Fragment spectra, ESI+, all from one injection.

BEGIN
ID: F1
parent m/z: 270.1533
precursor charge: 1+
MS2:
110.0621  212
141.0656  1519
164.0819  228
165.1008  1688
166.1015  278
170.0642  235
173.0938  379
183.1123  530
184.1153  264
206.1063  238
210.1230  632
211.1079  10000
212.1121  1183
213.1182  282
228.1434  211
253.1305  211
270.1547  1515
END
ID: Ion C11H20N5O3+, likely [M+H]+ of C11H19N5O3; structure open. Likely class: Carboxylic acids and derivatives. RT 167 s.
Structure candidates for C11H19N5O3 [M+H]+, most likely first: N=C(N)NCCCC1NC(=O)C2CC(O)CN2C1=O (in silico), p=15%; NC(N)=NCCCC1NC2CCC(C(=O)O)N2C1=O (in silico), p=3%; not listed, p=82%
Annotated peaks: 141.0656 C6H9N2O2+; 183.1123 C9H15N2O2+ (C2H5N3O lost); 210.1230 C10H16N3O2+ (CH4N2O lost); 211.1079 C10H15N2O3+ (CH5N3 lost); 270.1547 C11H20N5O3+ precursor

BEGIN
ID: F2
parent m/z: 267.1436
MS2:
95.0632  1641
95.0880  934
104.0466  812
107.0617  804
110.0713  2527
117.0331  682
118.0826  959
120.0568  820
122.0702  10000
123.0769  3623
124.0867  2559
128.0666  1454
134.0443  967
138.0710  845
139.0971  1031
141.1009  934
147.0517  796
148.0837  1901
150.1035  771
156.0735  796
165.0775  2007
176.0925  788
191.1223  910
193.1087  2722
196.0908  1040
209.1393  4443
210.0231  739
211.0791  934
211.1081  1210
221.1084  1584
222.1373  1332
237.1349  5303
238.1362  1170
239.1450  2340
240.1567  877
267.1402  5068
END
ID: Unknown. RT 192 s.

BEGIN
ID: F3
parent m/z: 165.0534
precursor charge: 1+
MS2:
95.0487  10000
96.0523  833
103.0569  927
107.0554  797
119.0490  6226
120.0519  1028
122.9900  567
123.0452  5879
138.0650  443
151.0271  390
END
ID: Ion formula C9H9O3+; adduct and structure open. RT 219 s.
Annotated peaks: 95.0487 C6H7O+ (C3H2O2 lost); 119.0490 C8H7O+ (CH2O2 lost); 123.0452 C7H7O2+ (C2H2O lost)

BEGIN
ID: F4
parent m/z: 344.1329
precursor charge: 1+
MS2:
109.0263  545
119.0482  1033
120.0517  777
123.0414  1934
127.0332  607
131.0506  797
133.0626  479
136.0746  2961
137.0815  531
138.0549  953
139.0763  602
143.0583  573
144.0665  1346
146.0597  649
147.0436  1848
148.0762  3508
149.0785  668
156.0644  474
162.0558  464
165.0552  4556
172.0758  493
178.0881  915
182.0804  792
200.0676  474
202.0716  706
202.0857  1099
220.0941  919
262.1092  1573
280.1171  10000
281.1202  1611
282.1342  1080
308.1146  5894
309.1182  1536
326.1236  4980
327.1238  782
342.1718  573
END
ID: Ion C15H22NO8+, likely [M+H]+ of C15H21NO8; structure open. RT 315 s.
Annotated peaks: 119.0482 C8H7O+; 131.0506 C9H7O+; 136.0746 C8H10NO+; 137.0815 C5H13O4+; 138.0549 C7H8NO2+; 139.0763 C8H11O2+; 144.0665 C6H10NO3+; 146.0597 C9H8NO+; 147.0436 C9H7O2+; 148.0762 C9H10NO+; 156.0644 C7H10NO3+; 162.0558 C9H8NO2+; 165.0552 C9H9O3+; 172.0758 C11H10NO+; 178.0881 C10H12NO2+; 182.0804 C9H12NO3+; 202.0716 C8H12NO5+; 202.0857 C12H12NO2+; 262.1092 C14H16NO4+ (CH6O4 lost); 280.1171 C14H18NO5+ (CH2O2 + H2O lost); 282.1342 C14H20NO5+ (CH2O3 lost); 308.1146 C15H18NO6+ (2 H2O lost); 326.1236 C15H20NO7+ (H2O lost)

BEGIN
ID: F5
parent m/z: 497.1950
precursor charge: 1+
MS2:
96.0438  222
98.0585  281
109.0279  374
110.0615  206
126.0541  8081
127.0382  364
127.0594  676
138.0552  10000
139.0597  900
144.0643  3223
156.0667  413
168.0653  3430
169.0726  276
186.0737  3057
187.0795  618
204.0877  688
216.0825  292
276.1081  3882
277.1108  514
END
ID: [M+H]+ of (NAG)(NAM)-None (C19H32N2O13); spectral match. CC(=O)NC1C(OC2C(CO)OC(O)C(NC(C)=O)C2OC(C)C(=O)O)OC(CO)C(O)C1O. RT 366 s.
Annotated peaks: 98.0585 C5H8NO+; 126.0541 C6H8NO2+; 138.0552 C7H8NO2+; 144.0643 C6H10NO3+; 168.0653 C8H10NO3+; 204.0877 C8H14NO5+ HexNAc oxonium; 276.1081 C11H18NO7+

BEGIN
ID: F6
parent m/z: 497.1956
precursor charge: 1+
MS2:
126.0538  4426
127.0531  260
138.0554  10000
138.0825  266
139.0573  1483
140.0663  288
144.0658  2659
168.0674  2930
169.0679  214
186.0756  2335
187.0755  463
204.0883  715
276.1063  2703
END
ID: C19H32N2O13, [M+H]+: (NAG)(NAM)-None or an isomer (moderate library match). CC(=O)NC1C(OC2C(CO)OC(O)C(NC(C)=O)C2OC(C)C(=O)O)OC(CO)C(O)C1O. RT 397 s.
Annotated peaks: 126.0538 C6H8NO2+; 138.0554 C7H8NO2+; 144.0658 C6H10NO3+; 186.0756 C8H12NO4+; 204.0883 C8H14NO5+; 276.1063 C11H18NO7+

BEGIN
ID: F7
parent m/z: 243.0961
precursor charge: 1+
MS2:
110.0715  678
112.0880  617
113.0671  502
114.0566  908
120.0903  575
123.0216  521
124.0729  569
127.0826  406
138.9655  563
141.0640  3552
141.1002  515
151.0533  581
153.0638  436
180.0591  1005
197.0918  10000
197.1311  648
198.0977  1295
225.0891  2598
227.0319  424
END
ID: Ion C10H15N2O5+, likely [M+H]+ of C10H14N2O5; structure open. RT 398 s.
Structure candidates for C10H14N2O5 [M+H]+, most likely first: O=C(O)CCC1NC(=O)C2CC(O)CN2C1=O (in silico), p=13%; O=C(O)C(O)CC1NC(=O)C2CCCN2C1=O (in silico), p=3%; not listed, p=84%
Annotated peaks: 114.0566 C5H8NO2+; 141.0640 C6H9N2O2+; 197.0918 C9H13N2O3+ (CH2O2 lost); 225.0891 C10H13N2O4+ (H2O lost)

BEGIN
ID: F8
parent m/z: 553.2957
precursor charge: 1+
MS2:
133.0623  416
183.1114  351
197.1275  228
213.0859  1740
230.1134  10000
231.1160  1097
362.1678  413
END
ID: Ion C25H41N6O8+, likely [M+H]+ of C25H40N6O8; structure open. RT 553 s.
Structure candidates for C25H40N6O8 [M+H]+, most likely first: CCC(C)C(NC(=O)C1CCC(=O)N1)C(=O)NC(C(=O)N1CCCC1C(=O)NC(CC(N)=O)C(=O)O)C(C)C (in silico), p=10%; not listed, p=90%
Annotated peaks: 133.0623 C4H9N2O3+; 230.1134 C9H16N3O4+

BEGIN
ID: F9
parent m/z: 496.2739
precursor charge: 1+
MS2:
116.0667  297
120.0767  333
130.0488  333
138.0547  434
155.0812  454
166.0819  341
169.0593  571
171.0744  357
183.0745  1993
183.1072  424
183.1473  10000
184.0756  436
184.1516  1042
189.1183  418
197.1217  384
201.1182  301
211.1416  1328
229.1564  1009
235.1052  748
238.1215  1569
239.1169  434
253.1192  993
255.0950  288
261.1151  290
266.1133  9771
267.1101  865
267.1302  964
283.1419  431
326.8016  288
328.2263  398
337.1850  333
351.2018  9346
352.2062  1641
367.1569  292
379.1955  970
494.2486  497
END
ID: Ion C23H38N5O7+, likely [M+H]+ of C23H37N5O7; structure open. Likely class: Polypeptides. RT 556 s.
Structure candidates for C23H37N5O7 [M+H]+, most likely first: CCC(C)C(NC(=O)C1CCCN1C(=O)CNC(=O)C1CCC(=O)N1)C(=O)NC(C(=O)O)C(C)C (in silico), p=15%; CC(C)CC(NC(=O)C1CCCN1C(=O)CNC(=O)C1CCC(=O)N1)C(=O)NC(C(=O)O)C(C)C (in silico), p=4%; not listed, p=81%
Annotated peaks: 138.0547 C7H8NO2+; 155.0812 C7H11N2O2+; 183.1072 C4H15N4O4+; 211.1416 C6H19N4O4+; 238.1215 C16H16NO+; 239.1169 C15H15N2O+; 253.1192 C12H17N2O4+; 266.1133 C12H16N3O4+; 267.1302 C8H19N4O6+; 283.1419 C12H19N4O4+; 351.2018 C17H27N4O4+; 379.1955 C18H27N4O5+

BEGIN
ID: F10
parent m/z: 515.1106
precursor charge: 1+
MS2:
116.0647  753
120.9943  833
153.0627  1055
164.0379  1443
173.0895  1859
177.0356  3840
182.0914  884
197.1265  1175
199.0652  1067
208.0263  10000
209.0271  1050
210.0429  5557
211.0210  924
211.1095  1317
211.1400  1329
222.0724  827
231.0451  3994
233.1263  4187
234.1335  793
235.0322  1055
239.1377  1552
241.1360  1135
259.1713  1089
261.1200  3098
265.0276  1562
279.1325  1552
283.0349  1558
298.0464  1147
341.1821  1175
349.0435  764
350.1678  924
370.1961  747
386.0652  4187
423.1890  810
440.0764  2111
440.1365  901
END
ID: Formula C18H26BrF3N4O5 ([M+H]+), rings plus double bonds: 6. No structure assigned. RT 561 s.
Annotated peaks: 120.9943 C3H2FO4+; 234.1335 C10H20NO5+; 350.1678 C15H23F3N3O3+; 423.1890 C17H26F3N4O5+ (CHBr lost); 440.0764 C16H22BrF3N3O3+ (C2H5NO2 lost)

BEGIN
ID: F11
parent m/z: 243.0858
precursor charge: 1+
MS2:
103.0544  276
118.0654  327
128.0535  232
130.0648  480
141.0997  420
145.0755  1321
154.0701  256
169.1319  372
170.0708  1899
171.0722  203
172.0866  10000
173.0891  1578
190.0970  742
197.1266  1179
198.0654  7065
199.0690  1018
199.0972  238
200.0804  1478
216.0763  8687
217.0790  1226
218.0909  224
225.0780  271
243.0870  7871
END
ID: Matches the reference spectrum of lumichrome. Formula C12H10N4O2, ion [M+H]+, structure Cc1cc2nc3nc(O)nc(O)c3nc2cc1C. RT 570 s.
Annotated peaks: 103.0544 C8H7+; 118.0654 C8H8N+; 130.0648 C9H8N+; 145.0755 C9H9N2+ (C3H2N2O2 lost); 170.0708 C10H8N3+ (C2H3NO2 lost); 172.0866 C10H10N3+ (C2HNO2 lost); 198.0654 C11H8N3O+ (CH3NO lost); 199.0972 C11H11N4+ (CO2 lost); 200.0804 C11H10N3O+ (HNCO lost); 216.0763 C11H10N3O2+ (HCN lost); 243.0870 C12H11N4O2+ precursor

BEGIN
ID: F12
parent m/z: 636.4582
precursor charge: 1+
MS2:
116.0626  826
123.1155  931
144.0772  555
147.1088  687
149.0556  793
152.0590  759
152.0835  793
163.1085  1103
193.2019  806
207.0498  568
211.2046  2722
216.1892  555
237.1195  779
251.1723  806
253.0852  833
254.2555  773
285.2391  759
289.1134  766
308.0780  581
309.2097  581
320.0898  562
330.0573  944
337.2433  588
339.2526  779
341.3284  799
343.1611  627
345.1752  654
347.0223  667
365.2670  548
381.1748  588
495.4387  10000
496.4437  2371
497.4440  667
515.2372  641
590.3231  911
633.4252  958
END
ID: Fragments are those of a phosphatidylethanolamine. Mass fits PE 28:0, C33H66NO8P, as [M+H]+. RT 646 s.
Annotated peaks: 123.1155 C9H15+; 211.2046 C14H27O+; 285.2391 C17H33O3+; 339.2526 C20H35O4+; 495.4387 C31H59O4+

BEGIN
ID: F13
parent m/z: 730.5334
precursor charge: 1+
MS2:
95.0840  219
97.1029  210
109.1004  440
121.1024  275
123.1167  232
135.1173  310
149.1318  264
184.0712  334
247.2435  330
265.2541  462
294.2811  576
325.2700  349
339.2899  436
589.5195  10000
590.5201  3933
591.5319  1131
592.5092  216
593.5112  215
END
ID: Ion formula C40H77NO8P+; adduct and structure open. RT 661 s.
Annotated peaks: 109.1004 C8H13+; 265.2541 C18H33O+; 294.2811 C19H36NO+; 339.2899 C21H39O3+; 589.5195 C38H69O4+

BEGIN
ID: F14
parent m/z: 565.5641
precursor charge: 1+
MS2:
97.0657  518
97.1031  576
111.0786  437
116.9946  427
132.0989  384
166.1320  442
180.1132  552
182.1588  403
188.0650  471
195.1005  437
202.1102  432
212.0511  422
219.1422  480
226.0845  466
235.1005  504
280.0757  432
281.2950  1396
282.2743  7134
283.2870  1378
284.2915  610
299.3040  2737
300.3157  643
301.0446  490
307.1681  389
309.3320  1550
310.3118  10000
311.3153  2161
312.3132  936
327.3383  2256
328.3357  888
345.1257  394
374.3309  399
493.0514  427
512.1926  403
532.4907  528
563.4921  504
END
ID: Ion C36H73N2O2+, likely [M+H]+ of C36H72N2O2; structure open. RT 740 s.
Structure candidates for C36H72N2O2 [M+H]+, most likely first: N-[2-(hexadecanoylamino)ethyl]octadecanamide, CCCCCCCCCCCCCCCCCC(=O)NCCNC(=O)CCCCCCCCCCCCCCC, p=54%; not listed, p=46%
Annotated peaks: 97.0657 C6H9O+; 111.0786 C7H11O+; 281.2950 C18H37N2+; 299.3040 C18H39N2O+; 310.3118 C20H40NO+; 327.3383 C20H43N2O+

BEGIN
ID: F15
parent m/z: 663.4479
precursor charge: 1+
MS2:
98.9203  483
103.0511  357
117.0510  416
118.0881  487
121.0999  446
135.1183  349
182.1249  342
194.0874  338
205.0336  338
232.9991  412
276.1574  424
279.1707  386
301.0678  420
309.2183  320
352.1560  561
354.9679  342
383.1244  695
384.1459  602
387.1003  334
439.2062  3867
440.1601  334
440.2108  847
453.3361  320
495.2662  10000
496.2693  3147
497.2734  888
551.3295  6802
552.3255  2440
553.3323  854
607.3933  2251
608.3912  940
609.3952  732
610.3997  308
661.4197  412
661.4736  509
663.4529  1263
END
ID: Tentative: Tris(2,4-di-tert-butylphenyl)phosphate (C42H63O4P, [M+H]+), CC(C)(C)c1ccc(OP(=O)(Oc2ccc(C(C)(C)C)cc2C(C)(C)C)Oc2ccc(C(C)(C)C)cc2C(C)(C)C)c(C(C)(C)C)c1, or a close isomer. RT 797 s.
Annotated peaks: 439.2062 C26H32O4P+; 495.2662 C30H40O4P+; 551.3295 C34H48O4P+; 607.3933 C38H56O4P+ (C4H8 lost); 663.4529 C42H64O4P+ precursor

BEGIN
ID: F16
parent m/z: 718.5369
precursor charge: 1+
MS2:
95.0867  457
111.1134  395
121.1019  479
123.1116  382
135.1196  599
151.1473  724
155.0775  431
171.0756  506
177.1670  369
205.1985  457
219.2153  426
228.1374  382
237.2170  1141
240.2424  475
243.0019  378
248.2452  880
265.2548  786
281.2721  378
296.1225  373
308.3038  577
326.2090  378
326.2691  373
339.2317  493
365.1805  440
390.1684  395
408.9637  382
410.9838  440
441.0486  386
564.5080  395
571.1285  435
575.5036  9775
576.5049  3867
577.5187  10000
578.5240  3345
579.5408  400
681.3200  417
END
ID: Level 3: PE 34:1 | C39H76NO8P | [M+H]+. RT 864 s.
Annotated peaks: 95.0867 C7H11+; 121.1019 C9H13+; 151.1473 C11H19+; 265.2548 C18H33O+; 575.5036 C37H67O4+; 577.5187 C37H69O4+

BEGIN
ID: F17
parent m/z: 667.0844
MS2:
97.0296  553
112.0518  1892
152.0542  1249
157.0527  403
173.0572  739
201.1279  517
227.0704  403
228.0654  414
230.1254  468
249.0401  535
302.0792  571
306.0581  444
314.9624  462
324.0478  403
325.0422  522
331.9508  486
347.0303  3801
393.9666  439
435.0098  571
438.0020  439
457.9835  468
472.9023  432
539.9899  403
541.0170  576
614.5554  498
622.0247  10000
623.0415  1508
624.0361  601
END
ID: No annotation. RT 1019 s.

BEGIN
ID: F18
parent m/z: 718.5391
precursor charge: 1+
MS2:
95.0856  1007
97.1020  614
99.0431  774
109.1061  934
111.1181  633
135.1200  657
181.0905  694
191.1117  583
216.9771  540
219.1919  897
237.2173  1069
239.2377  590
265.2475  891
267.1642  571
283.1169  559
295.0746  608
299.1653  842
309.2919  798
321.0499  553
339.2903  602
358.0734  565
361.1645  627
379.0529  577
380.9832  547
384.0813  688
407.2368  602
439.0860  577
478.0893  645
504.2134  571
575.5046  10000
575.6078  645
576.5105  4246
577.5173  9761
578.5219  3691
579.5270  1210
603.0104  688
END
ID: [M+H]+ of PE 34:1, C39H76NO8P (rule-based lipid annotation). RT 1129 s.
Annotated peaks: 95.0856 C7H11+; 97.1020 C7H13+; 99.0431 C5H7O2+; 111.1181 C8H15+; 239.2377 C16H31O+; 339.2903 C21H39O3+; 575.5046 C37H67O4+; 577.5173 C37H69O4+

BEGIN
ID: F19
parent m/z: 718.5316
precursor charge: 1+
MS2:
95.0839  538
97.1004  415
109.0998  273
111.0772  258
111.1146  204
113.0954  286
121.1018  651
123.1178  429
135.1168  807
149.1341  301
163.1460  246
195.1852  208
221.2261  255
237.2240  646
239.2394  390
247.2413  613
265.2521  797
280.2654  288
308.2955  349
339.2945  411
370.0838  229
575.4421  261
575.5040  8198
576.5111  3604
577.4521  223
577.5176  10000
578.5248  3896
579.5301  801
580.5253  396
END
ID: Ion C39H77NO8P+, likely [M+H]+ of C39H76NO8P; structure open. Likely class: Glycerophospholipids. RT 1155 s.
Annotated peaks: 95.0839 C7H11+; 97.1004 C7H13+; 121.1018 C9H13+; 123.1178 C9H15+; 135.1168 C10H15+; 237.2240 C16H29O+; 247.2413 C18H31+; 265.2521 C18H33O+; 575.5040 C37H67O4+; 576.5111 C33H71NO4P+; 577.5176 C37H69O4+; 578.5248 C33H73NO4P+

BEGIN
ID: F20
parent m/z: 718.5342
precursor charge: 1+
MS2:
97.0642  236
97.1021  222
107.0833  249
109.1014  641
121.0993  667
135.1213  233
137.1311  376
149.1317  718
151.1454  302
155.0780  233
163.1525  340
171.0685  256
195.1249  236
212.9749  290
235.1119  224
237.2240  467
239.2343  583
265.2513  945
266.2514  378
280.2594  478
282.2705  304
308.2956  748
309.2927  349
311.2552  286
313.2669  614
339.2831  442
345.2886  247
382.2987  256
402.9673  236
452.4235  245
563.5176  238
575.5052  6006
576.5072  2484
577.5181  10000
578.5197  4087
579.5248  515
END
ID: Ion C39H77NO8P+, likely [M+H]+ of C39H76NO8P; structure open. RT 1185 s.
Annotated peaks: 109.1014 C8H13+; 121.0993 C9H13+; 149.1317 C11H17+; 237.2240 C16H29O+; 239.2343 C16H31O+; 265.2513 C18H33O+; 308.2956 C20H38NO+; 575.5052 C37H67O4+; 577.5181 C37H69O4+

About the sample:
Source given for the study: Colostethus panamansis
Instrument: maXis
Run details: medium: R2A broth; setting: ventral skin; extract: ethyl acetate
Title: 3D molecular cartography of the Panamanian rocket frog Colostethus panamansis (Dendrobatidae)
Repository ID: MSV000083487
